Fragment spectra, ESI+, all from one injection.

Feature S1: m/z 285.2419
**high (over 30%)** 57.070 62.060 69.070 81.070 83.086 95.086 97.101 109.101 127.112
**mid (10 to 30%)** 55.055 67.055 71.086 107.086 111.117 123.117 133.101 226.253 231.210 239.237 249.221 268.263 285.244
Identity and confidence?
Main product ions: 127.112 C8H15O+, 57.070 C4H9+. Composition C17H33O3+; not identified further. It comes off at 4.7 min.

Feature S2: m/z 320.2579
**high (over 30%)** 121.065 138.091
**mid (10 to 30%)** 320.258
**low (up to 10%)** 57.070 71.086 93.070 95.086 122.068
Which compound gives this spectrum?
Peaks explained: 138.091 C8H12NO+, 121.065 C8H9O+. Level 2: C20H33NO2 | [M+H]+ | C(CCCCCCCCCC)C(=O)NCCc1ccc(O)cc1 Chain isomers are possible. It comes off at 4.5 min.

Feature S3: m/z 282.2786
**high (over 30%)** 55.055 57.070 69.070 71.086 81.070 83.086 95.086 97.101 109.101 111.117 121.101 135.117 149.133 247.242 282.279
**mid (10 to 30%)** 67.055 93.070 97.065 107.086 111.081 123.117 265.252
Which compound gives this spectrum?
Assigned ions: 97.101 C7H13+, 83.086 C6H11+, 69.070 C5H9+. Composition C18H36NO+; not identified further. It comes off at 4.4 min.

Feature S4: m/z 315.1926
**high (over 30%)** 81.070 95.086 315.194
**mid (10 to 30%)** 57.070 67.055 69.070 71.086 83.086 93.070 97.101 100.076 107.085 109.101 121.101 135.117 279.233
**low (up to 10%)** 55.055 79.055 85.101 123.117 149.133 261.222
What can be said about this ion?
Composition C18H28NaO3+; not identified further. This ion alone may not settle the call. It comes off at 4.4 min.

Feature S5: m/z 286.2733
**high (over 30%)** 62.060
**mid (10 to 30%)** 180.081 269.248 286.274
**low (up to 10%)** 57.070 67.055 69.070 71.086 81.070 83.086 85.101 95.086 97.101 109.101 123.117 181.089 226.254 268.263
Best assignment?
Assigned ions: 269.248 C17H33O2+, 268.263 C17H34NO+, 62.060 C2H8NO+, 57.070 C4H9+. Level 2: Pentadecanoyl Ethanolamide | C17H35NO2 | [M+H]+ | CCCCCCCCCCCCCCC(=O)NCCO In shorthand, NAE 15:0. Branching and double-bond position are not determined by this spectrum. Class: Organonitrogen compounds. It comes off at 4.7 min.

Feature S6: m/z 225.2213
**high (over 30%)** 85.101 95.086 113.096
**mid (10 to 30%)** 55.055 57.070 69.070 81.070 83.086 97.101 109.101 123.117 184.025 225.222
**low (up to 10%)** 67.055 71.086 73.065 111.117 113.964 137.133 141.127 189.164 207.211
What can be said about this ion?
Main product ions: 113.096 C7H13O+, 109.101 C8H13+, 95.086 C7H11+, 85.101 C6H13+, 81.070 C6H9+, 57.070 C4H9+. Composition C15H29O+; not identified further. It comes off at 4.4 min.

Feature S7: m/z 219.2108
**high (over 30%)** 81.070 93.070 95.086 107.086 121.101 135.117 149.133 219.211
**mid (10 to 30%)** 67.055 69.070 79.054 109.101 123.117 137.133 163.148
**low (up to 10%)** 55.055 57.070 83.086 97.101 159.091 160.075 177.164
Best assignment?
Peaks explained: 149.133 C11H17+, 135.117 C10H15+, 121.101 C9H13+, 107.086 C8H11+, 95.086 C7H11+, 81.070 C6H9+. Composition C16H27+; not identified further. It comes off at 4.3 min.

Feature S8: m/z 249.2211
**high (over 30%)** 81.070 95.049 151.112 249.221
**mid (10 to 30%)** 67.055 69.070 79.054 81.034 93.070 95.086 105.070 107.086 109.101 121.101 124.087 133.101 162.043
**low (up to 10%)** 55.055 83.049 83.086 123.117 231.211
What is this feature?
Main product ions: 151.112 C10H15O+, 95.049 C6H7O+, 81.070 C6H9+. Composition C17H29O+; not identified further. It comes off at 4.6 min.

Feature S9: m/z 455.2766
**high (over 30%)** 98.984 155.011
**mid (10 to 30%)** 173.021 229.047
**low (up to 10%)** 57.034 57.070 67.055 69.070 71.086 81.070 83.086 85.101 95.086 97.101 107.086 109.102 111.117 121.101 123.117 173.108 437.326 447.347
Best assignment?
Assigned ions: 229.047 C6H14O7P+, 173.021 C3H10O6P+, 155.011 C3H8O5P+, 98.984 H4O4P+. Ion C21H44O8P+, likely [M+H]+ of C21H43O8P; structure open. Likely class: Glycerophospholipids. It comes off at 4.3 min.

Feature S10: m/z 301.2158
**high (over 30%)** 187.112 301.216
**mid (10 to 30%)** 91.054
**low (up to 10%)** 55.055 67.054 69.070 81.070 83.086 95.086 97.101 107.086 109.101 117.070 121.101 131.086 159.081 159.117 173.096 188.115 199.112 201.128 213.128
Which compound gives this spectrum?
Assigned ions: 187.112 C13H15O+, 91.054 C7H7+. Composition C20H29O2+; not identified further. Likely class: Prenol lipids. It comes off at 4.3 min.

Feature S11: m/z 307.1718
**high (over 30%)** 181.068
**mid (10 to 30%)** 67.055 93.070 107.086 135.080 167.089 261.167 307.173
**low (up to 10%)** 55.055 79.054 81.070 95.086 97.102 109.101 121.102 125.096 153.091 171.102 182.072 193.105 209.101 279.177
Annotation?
Main product ions: 181.068 C10H13OS+, 107.086 C8H11+, 93.070 C7H9+, 67.055 C5H7+. Composition C18H27O2S+; not identified further. Likely class: Organooxygen compounds. It comes off at 4.6 min.

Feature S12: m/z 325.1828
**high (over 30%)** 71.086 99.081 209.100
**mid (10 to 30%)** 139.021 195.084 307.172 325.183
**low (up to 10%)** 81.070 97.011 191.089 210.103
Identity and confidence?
Composition C18H29O3S+; not identified further. It comes off at 4.6 min.

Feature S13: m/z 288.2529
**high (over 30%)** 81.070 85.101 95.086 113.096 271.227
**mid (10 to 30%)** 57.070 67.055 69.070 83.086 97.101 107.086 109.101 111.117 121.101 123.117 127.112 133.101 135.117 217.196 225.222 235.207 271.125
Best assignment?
Peaks explained: 271.227 C16H31O3+, 113.096 C7H13O+, 95.086 C7H11+, 85.101 C6H13+. Ion C16H34NO3+, likely [M+NH4]+ of C16H30O3; structure open. Likely class: Fatty Acyls. It comes off at 4.5 min.

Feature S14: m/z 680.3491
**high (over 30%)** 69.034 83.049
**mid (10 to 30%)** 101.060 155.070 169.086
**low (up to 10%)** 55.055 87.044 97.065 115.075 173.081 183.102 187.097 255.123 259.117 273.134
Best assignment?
Assigned ions: 169.086 C9H13O3+, 155.070 C8H11O3+, 83.049 C5H7O+, 69.034 C4H5O+. Ion C31H54NO15+, likely [M+NH4]+ of C31H50O15; structure open. Likely class: Carboxylic acids and derivatives. It comes off at 4.2 min.

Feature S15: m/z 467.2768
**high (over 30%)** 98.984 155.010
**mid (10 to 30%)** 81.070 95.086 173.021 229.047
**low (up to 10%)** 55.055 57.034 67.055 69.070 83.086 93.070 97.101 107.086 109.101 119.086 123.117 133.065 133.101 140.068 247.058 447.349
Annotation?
Fragments: 155.010 C3H8O5P+, 98.984 H4O4P+. Ion C22H44O8P+, likely [M+H]+ of C22H43O8P; structure open. Likely class: Glycerophospholipids. It comes off at 4.2 min.

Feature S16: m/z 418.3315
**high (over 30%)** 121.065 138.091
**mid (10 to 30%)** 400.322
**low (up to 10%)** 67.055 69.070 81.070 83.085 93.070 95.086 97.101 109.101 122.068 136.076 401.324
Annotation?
Fragments: 400.322 C26H42NO2+, 138.091 C8H12NO+, 121.065 C8H9O+, 95.086 C7H11+. Ion C26H44NO3+, likely [M+H]+ of C26H43NO3; structure open. Likely class: Phenols. It comes off at 4.4 min.

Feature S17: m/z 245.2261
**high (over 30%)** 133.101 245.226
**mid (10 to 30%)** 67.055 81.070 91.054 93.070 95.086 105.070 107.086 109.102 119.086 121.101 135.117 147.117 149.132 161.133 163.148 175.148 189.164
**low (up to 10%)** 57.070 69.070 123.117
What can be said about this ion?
Peaks explained: 161.133 C12H17+, 147.117 C11H15+, 133.101 C10H13+. Composition C18H29+; not identified further. It comes off at 4.5 min.

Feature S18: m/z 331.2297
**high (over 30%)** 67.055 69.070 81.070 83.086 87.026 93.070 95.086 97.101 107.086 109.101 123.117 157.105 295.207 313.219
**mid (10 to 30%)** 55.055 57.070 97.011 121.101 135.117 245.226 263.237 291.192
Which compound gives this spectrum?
Main product ions: 95.086 C7H11+, 81.070 C6H9+. Ion C18H35O3S+; neutral C18H34O3S, RDBE 2; structure open. It comes off at 4.4 min.

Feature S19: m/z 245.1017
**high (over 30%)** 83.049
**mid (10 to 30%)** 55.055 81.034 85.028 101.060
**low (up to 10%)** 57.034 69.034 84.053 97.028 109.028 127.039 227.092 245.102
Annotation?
Peaks explained: 109.028 C6H5O2+, 101.060 C5H9O2+, 85.028 C4H5O2+, 83.049 C5H7O+, 81.034 C5H5O+, 69.034 C4H5O+. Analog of 2-methyl-3-[(2S,3R,4S,5S,6R)-3,4,5-trihydroxy-6-(hydroxymethyl)oxan-2-yl]oxypyran-4-one (Cc1occc(=O)c1OC1OC(CO)C(O)C(O)C1O); mass difference -43.9898, -CO2. Likely C11H16O6, observed as [M+H]+. Suggests a carboxyl group missing. The formula is firmer than the structure. It comes off at 4.1 min.

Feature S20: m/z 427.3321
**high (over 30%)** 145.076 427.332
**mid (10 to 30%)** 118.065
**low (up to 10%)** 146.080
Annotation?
Fragments: 145.076 C9H9N2+, 118.065 C8H8N+. Composition C27H43N2O2+; not identified further. It comes off at 4.2 min.

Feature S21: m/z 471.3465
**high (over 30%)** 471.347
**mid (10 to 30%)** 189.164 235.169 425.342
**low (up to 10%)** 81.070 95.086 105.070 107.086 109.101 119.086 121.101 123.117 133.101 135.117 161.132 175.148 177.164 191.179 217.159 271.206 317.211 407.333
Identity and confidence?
Fragment formulas: 425.342 C29H45O2+, 235.169 C15H23O2+, 189.164 C14H21+. [M+H]+ of enoxolone (C30H46O4); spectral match. CC1(C(=O)O)CCC2(C)CCC3(C)C(=CC(=O)C4C5(C)CCC(O)C(C)(C)C5CCC43C)C2C1 Could also be CC1(C(=O)O)CCC2(C)CCC3(C)C(=C2C1)CC(=O)C1C2(C)CCC(O)C(C)(C)C2CCC13C. Belongs to Lipids and lipid-like molecules / Prenol lipids. It comes off at 4.4 min.

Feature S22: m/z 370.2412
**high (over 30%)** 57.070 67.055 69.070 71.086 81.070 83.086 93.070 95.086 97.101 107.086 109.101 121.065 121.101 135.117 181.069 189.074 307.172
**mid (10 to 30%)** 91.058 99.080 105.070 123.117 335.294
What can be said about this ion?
Assigned ions: 307.172 C18H27O2S+, 109.101 C8H13+, 95.086 C7H11+, 81.070 C6H9+. Best ion formula, uncertain: C20H36NO3S+. It comes off at 4.6 min.

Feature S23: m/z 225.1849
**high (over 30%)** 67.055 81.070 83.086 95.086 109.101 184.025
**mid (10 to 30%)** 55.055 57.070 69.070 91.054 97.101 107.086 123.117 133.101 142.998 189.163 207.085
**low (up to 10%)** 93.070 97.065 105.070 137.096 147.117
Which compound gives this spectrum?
Main product ions: 95.086 C7H11+, 81.070 C6H9+. Composition C14H25O2+; not identified further. It comes off at 4.2 min.

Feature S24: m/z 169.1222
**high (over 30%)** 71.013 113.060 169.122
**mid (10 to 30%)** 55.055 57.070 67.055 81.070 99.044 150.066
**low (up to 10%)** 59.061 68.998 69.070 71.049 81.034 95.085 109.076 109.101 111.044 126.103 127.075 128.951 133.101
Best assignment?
Composition C10H17O2+; not identified further. It comes off at 4.7 min.

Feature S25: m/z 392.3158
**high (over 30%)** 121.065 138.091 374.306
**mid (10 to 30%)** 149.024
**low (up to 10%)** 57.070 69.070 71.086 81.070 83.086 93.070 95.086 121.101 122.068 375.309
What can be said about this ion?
Peaks explained: 374.306 C24H40NO2+, 149.024 C8H5O3+, 138.091 C8H12NO+, 121.065 C8H9O+. Ion C24H42NO3+, likely [M+H]+ of C24H41NO3; structure open. Likely class: Phenols. It comes off at 4.3 min.

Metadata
Source given for the study: environmental samples
Instrument: Q Exactive
Preparation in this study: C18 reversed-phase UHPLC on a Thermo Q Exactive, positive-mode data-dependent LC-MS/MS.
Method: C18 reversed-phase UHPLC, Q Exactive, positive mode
Title: EMP 500 Metabolomics
Accession: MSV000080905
